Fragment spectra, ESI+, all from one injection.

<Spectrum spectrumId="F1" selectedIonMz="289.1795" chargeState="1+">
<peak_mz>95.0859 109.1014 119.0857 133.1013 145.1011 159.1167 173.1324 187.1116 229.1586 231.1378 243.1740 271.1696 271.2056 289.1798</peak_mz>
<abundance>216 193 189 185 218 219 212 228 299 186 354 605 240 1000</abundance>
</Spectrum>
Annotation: The ion is C18H25O3+. Confidence 0.98. Eluted at 592 s.
Peak formulas, by exact mass: 95.0859: C7H11+ loss of C11H14O3; 109.1014: C8H13+ loss of C10H12O3; 119.0857: C9H11+ loss of C9H14O3; 145.1011: C11H13+ loss of C7H12O3; 159.1167: C12H15+ loss of C6H10O3; 173.1324: C13H17+ loss of C5H8O3; 187.1116: C13H15O+ loss of C5H10O2; 229.1586: C16H21O+ loss of C2H4O2; 231.1378: C15H19O2+ loss of C3H6O; 243.1740: C17H23O+ loss of CH2O2; 271.1696: C18H23O2+ loss of H2O; 289.1798: C18H25O3+ precursor

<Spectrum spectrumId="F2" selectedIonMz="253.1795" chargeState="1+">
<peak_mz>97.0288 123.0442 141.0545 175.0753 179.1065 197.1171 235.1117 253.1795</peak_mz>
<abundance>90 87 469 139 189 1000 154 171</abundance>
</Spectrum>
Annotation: The ion is C15H25O3+. Confidence 0.99. Eluted at 593 s.
Peak formulas, by exact mass: 97.0288: C5H5O2+ loss of C10H20O; 123.0442: C7H7O2+ loss of C8H18O; 141.0545: C7H9O3+ loss of C8H16; 179.1065: C11H15O2+ loss of C4H10O; 197.1171: C11H17O3+ loss of C4H8; 253.1795: C15H25O3+ precursor

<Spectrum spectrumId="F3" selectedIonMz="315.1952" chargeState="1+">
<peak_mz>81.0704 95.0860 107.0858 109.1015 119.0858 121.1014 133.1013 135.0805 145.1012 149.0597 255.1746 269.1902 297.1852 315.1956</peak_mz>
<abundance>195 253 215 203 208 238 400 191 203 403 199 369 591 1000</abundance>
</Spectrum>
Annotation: Level 3: related to the [M+H-2H2O]+ ion of 7-hydroxy-10-(hydroxymethyl)-4,8,11,15-tetramethylbicyclo[11.2.0]pentadeca-4,8,14-trien-6-one, CC1=CC(=O)C(O)C(C)=CC(CO)C(C)CC2C=C(C)C2CC1, with +O2 (+31.9898 Da). 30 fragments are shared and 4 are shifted. That gives C20H27O3+. The formula is firmer than the structure. Eluted at 595 s.
Peak formulas, by exact mass: 81.0704: C6H9+; 95.0860: C7H11+; 107.0858: C8H11+; 109.1015: C8H13+; 119.0858: C9H11+ loss of C11H16O3; 121.1014: C9H13+ loss of C11H14O3; 145.1012: C11H13+ loss of C9H14O3; 297.1852: C20H25O2+ loss of H2O; 315.1956: C20H27O3+ precursor

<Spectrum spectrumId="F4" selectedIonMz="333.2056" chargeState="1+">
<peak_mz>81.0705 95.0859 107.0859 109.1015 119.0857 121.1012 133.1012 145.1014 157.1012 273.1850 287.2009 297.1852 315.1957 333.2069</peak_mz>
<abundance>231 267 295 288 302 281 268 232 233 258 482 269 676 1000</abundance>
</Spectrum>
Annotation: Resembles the [M+H-2H2O]+ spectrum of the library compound (CC1CCC2(CO)C(C(=O)O)=CCCC2C1(C)CCC(CO)CCO, m/z 319.2268); the precursor differs by +O -H2. (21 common, 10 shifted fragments) Ion formula C20H29O4+. The link is tentative. Eluted at 595 s.
Peak formulas, by exact mass: 81.0705: C6H9+; 95.0859: C7H11+; 107.0859: C8H11+; 109.1015: C8H13+; 119.0857: C9H11+; 121.1012: C9H13+; 145.1014: C11H13+ loss of C9H16O4; 157.1012: C12H13+ loss of C8H16O4; 287.2009: C19H27O2+ loss of CH2O2; 297.1852: C20H25O2+ loss of 2 H2O; 315.1957: C20H27O3+ loss of H2O; 333.2069: C20H29O4+ precursor

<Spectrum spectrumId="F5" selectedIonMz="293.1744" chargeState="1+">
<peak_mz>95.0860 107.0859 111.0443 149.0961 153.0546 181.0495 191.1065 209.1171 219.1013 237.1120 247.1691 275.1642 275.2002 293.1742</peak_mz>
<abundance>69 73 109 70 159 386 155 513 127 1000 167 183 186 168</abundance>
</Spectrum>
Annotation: The ion is C17H25O4+. Confidence 0.99. Eluted at 596 s.
Peak formulas, by exact mass: 95.0860: C7H11+ loss of C10H14O4; 107.0859: C8H11+ loss of C9H14O4; 111.0443: C6H7O2+ loss of C11H18O2; 149.0961: C10H13O+ loss of C7H12O3; 153.0546: C8H9O3+ loss of C9H16O; 181.0495: C9H9O4+ loss of C8H16; 191.1065: C12H15O2+ loss of C5H10O2; 209.1171: C12H17O3+ loss of C5H8O; 219.1013: C13H15O3+ loss of C4H10O; 237.1120: C13H17O4+ loss of C4H8; 247.1691: C16H23O2+ loss of CH2O2; 275.1642: C17H23O3+ loss of H2O; 293.1742: C17H25O4+ precursor

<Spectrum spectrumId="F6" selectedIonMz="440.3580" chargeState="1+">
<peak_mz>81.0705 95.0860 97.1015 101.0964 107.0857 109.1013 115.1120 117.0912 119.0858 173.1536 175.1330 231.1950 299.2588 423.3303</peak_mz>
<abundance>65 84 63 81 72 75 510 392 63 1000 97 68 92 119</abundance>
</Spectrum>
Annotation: Ion C22H50NO7+, likely [M+NH4]+ of C22H46O7; structure open. Class: Organooxygen compounds. Confidence 0.97. Eluted at 597 s.
Ranked candidates for C22H46O7 [M+NH4]+: CCCCOCC(C)OCC(C)OCC(C)OCC(C)OCC(C)OCC(C)O (24%); CCCCOC(C)COC(C)COC(C)COC(C)COC(C)COC(C)CO (7%); not listed (69%)
Peak formulas, by exact mass: 81.0705: C6H9+; 95.0860: C7H11+; 97.1015: C7H13+; 101.0964: C6H13O+; 107.0857: C8H11+; 109.1013: C8H13+; 115.1120: C7H15O+; 117.0912: C6H13O2+; 119.0858: C9H11+; 173.1536: C10H21O2+; 175.1330: C9H19O3+; 231.1950: C13H27O3+

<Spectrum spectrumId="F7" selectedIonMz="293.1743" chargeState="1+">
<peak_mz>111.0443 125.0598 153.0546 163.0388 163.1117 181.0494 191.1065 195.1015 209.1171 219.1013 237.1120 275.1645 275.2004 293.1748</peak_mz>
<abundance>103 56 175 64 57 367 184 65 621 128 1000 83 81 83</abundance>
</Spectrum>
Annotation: Ion C17H25O4+, likely [M+H]+ of C17H24O4; structure open. Confidence 0.81. Eluted at 602 s.
Peak formulas, by exact mass: 111.0443: C6H7O2+ loss of C11H18O2; 125.0598: C7H9O2+ loss of C10H16O2; 153.0546: C8H9O3+ loss of C9H16O; 163.0388: C9H7O3+ loss of C8H18O; 163.1117: C11H15O+ loss of C6H10O3; 181.0494: C9H9O4+ loss of C8H16; 191.1065: C12H15O2+ loss of C5H10O2; 195.1015: C11H15O3+ loss of C6H10O; 209.1171: C12H17O3+ loss of C5H8O; 219.1013: C13H15O3+ loss of C4H10O; 237.1120: C13H17O4+ loss of C4H8; 275.1645: C17H23O3+ loss of H2O; 293.1748: C17H25O4+ precursor

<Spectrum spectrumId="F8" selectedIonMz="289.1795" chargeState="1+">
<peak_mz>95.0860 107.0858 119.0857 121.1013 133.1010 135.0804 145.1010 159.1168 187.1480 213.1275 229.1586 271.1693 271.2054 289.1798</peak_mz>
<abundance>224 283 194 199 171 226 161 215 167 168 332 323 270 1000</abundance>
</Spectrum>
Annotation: The ion is C18H25O3+. Confidence 1.00. Eluted at 613 s.
Peak formulas, by exact mass: 95.0860: C7H11+ loss of C11H14O3; 107.0858: C8H11+ loss of C10H14O3; 119.0857: C9H11+ loss of C9H14O3; 121.1013: C9H13+ loss of C9H12O3; 145.1010: C11H13+ loss of C7H12O3; 159.1168: C12H15+ loss of C6H10O3; 187.1480: C14H19+ loss of C4H6O3; 213.1275: C15H17O+ loss of C3H8O2; 229.1586: C16H21O+ loss of C2H4O2; 271.1693: C18H23O2+ loss of H2O; 289.1798: C18H25O3+ precursor

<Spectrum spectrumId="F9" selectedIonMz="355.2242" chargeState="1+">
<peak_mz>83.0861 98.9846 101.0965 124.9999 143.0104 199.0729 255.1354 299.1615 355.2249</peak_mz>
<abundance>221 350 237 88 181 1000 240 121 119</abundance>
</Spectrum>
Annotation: Ion C16H36O6P+, likely [M+H]+ of C16H35O6P; structure open. Class: Organic phosphoric acids and derivatives. Confidence 0.98. Eluted at 615 s.
Ranked candidates for C16H35O6P [M+H]+: CCCCOCCOP(=O)(OCCCC)OCCOCCCC (in silico) (22%); not listed (78%)
Peak formulas, by exact mass: 83.0861: C6H11+; 98.9846: H4O4P+; 101.0965: C6H13O+; 124.9999: C2H6O4P+; 143.0104: C2H8O5P+; 199.0729: C6H16O5P+ loss of C10H20O; 255.1354: C10H24O5P+ loss of C6H12O; 299.1615: C12H28O6P+ loss of C4H8; 355.2249: C16H36O6P+ precursor

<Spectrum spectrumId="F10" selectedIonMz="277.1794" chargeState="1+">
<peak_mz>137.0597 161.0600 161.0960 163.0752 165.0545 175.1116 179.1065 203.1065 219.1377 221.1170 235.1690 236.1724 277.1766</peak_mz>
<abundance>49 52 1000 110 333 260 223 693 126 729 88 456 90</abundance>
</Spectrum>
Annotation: The ion is C17H25O3+. Confidence 1.00. Eluted at 616 s.
Ranked candidates for C17H24O3 [M+H]+: CC(C)(C)C1=CC(=CC(=O)CO)C=C(C(C)(C)C)C1=O (10%); not listed (90%)
Peak formulas, by exact mass: 137.0597: C8H9O2+ loss of C9H16O; 161.0600: C10H9O2+ loss of C7H16O; 161.0960: C11H13O+ loss of C6H12O2; 163.0752: C10H11O2+ loss of C7H14O; 165.0545: C9H9O3+ loss of C8H16; 175.1116: C12H15O+ loss of C5H10O2; 179.1065: C11H15O2+ loss of C6H10O; 203.1065: C13H15O2+ loss of C4H10O; 219.1377: C14H19O2+ loss of C3H6O; 221.1170: C13H17O3+ loss of C4H8; 235.1690: C15H23O2+ loss of C2H2O

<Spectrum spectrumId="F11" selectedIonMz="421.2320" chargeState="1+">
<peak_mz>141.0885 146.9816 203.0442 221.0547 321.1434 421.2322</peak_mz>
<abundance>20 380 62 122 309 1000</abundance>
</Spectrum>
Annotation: The ion is C18H39NaO7P+. Confidence 1.00. Eluted at 619 s.
Peak formulas, by exact mass: 141.0885: C6H14NaO2+; 146.9816: C2H5NaO4P+; 203.0442: C6H13NaO4P+; 221.0547: C6H15NaO5P+; 421.2322: C18H39NaO7P+ precursor

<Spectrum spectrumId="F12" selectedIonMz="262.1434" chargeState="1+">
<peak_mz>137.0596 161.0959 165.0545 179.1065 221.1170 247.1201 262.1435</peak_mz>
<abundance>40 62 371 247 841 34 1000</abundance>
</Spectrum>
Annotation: The ion is C15H20NO3+. Confidence 0.99. Eluted at 620 s.
Peak formulas, by exact mass: 137.0596: C8H9O2+ loss of C7H11NO; 161.0959: C11H13O+ loss of C4H7NO2; 165.0545: C9H9O3+ loss of C6H11N; 179.1065: C11H15O2+ loss of C4H5NO; 221.1170: C13H17O3+ loss of C2H3N; 262.1435: C15H20NO3+ precursor

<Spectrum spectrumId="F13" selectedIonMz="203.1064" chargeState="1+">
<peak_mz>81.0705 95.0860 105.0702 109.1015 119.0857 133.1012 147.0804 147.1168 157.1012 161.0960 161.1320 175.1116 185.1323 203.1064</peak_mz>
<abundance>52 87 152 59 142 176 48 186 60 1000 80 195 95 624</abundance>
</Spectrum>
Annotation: The ion is C13H15O2+. Confidence 1.00. Eluted at 622 s.
Peak formulas, by exact mass: 81.0705: C6H9+ loss of C7H6O2; 95.0860: C7H11+ loss of C6H4O2; 105.0702: C8H9+ loss of C5H6O2; 119.0857: C9H11+ loss of C4H4O2; 147.0804: C10H11O+ loss of C3H4O; 147.1168: C11H15+ loss of C2O2; 157.1012: C12H13+ loss of CH2O2; 161.0960: C11H13O+ loss of C2H2O; 175.1116: C12H15O+ loss of CO; 203.1064: C13H15O2+ precursor

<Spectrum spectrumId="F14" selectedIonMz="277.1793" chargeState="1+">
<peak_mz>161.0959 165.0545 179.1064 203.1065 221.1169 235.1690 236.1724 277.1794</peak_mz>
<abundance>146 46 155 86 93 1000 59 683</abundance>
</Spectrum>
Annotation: The ion is C17H25O3+. Confidence 1.00. Eluted at 623 s.
Ranked candidates for C17H24O3 [M+H]+: CC(=O)OC=C1C=C(C(C)(C)C)C(=O)C(C(C)(C)C)=C1 (26%); (3,6-ditert-butyl-2-formylphenyl) acetate, CC(=O)Oc1c(C(C)(C)C)ccc(C(C)(C)C)c1C=O (3%); not listed (71%)
Peak formulas, by exact mass: 161.0959: C11H13O+ loss of C6H12O2; 165.0545: C9H9O3+ loss of C8H16; 179.1064: C11H15O2+ loss of C6H10O; 203.1065: C13H15O2+ loss of C4H10O; 221.1169: C13H17O3+ loss of C4H8; 235.1690: C15H23O2+ loss of C2H2O; 277.1794: C17H25O3+ precursor

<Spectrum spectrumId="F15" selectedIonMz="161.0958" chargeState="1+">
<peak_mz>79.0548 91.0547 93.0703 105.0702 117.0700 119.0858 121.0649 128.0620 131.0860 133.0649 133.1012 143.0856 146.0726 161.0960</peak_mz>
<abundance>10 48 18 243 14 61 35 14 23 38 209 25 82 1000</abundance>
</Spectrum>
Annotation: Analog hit: 4-Phenyl-3-buten-2-one | CC(=O)C=Cc1ccccc1 | [M+H]+ | delta +14.0157 | +CH2. (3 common, 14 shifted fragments) So [M+H]+ of C11H12O. Likely change: one more CH2 (methylated form or homolog). The scaffold is a hypothesis. Co-elutes with F13, which gives this ion as a fragment: possibly formed in the source. Eluted at 623 s.
Peak formulas, by exact mass: 79.0548: C6H7+ loss of C5H6O; 91.0547: C7H7+ loss of C4H6O; 93.0703: C7H9+ loss of C4H4O; 105.0702: C8H9+ loss of C3H4O; 117.0700: C9H9+ loss of C2H4O; 119.0858: C9H11+ loss of C2H2O; 121.0649: C8H9O+ loss of C3H4; 131.0860: C10H11+ loss of CH2O; 143.0856: C11H11+ loss of H2O; 146.0726: C10H10O+•; 161.0960: C11H13O+ precursor

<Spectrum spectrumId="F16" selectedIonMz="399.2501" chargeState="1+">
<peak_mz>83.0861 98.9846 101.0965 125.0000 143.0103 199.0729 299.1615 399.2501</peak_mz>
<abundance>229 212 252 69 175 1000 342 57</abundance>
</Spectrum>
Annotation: C18H39O7P, seen as [M+H]+. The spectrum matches Tri(butoxyethyl)phosphate, CCCCOCCOP(=O)(OCCOCCCC)OCCOCCCC (MSI level 2). Belongs to Organic acids and derivatives / Organic phosphoric acids and derivatives. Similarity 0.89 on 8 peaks. Eluted at 624 s.
Peak formulas, by exact mass: 83.0861: C6H11+; 98.9846: H4O4P+; 101.0965: C6H13O+; 125.0000: C2H6O4P+; 143.0103: C2H8O5P+; 199.0729: C6H16O5P+; 299.1615: C12H28O6P+ loss of C6H12O; 399.2501: C18H40O7P+ precursor

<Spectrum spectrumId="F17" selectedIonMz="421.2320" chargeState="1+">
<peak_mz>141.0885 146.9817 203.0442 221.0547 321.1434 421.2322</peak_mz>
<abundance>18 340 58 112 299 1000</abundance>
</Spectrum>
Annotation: Ion C18H39NaO7P+, likely [M+Na]+ of C18H39O7P; structure open. Class: Organic phosphoric acids and derivatives. Confidence 0.99. Eluted at 625 s.
Ranked candidates for C18H39O7P [M+Na]+: Tri(butoxyethyl)phosphate, CCCCOCCOP(=O)(OCCOCCCC)OCCOCCCC (17%); not listed (83%)
Peak formulas, by exact mass: 141.0885: C6H14NaO2+; 146.9817: C2H5NaO4P+; 203.0442: C6H13NaO4P+; 221.0547: C6H15NaO5P+; 421.2322: C18H39NaO7P+ precursor

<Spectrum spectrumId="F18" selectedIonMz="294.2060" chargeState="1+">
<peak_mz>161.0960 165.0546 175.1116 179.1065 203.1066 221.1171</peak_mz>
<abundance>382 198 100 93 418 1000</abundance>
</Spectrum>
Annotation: The ion is C17H28NO3+. Class: Benzene and substituted derivatives. Confidence 1.00. Eluted at 627 s.
Peak formulas, by exact mass: 161.0960: C11H13O+ loss of C6H15NO2; 165.0546: C9H9O3+ loss of C8H19N; 175.1116: C12H15O+ loss of C5H13NO2; 179.1065: C11H15O2+ loss of C6H13NO; 221.1171: C13H17O3+ loss of C4H11N

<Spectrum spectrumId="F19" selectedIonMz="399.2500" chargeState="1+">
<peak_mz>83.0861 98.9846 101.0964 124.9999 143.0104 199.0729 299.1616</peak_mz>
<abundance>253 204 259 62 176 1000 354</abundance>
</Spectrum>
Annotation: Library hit: Tri(butoxyethyl)phosphate; C18H39O7P; [M+H]+; C(CC)COCCOP(=O)(OCCOCCCC)OCCOCCCC. (Organic acids and derivatives / Organic phosphoric acids and derivatives). Eluted at 630 s.
Peak formulas, by exact mass: 83.0861: C6H11+; 98.9846: H4O4P+; 101.0964: C6H13O+; 124.9999: C2H6O4P+; 143.0104: C2H8O5P+; 199.0729: C6H16O5P+; 299.1616: C12H28O6P+ loss of C6H12O

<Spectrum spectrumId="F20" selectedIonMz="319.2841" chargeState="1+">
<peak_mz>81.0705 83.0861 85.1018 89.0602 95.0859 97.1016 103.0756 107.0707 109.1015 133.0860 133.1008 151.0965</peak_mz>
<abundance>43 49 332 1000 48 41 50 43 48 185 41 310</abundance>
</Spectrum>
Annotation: Tentative: Triethylene Glycol Monododecyl Ether (C18H38O4, [M+H]+), CCCCCCCCCCCCOCCOCCOCCO, or a close isomer. Chain isomers are possible. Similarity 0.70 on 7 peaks. Eluted at 648 s.
Peak formulas, by exact mass: 85.1018: C6H13+; 97.1016: C7H13+; 107.0707: C4H11O3+; 151.0965: C6H15O4+ loss of C12H24

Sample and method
Source given for the study: environmental samples
Instrument: Q Exactive
Preparation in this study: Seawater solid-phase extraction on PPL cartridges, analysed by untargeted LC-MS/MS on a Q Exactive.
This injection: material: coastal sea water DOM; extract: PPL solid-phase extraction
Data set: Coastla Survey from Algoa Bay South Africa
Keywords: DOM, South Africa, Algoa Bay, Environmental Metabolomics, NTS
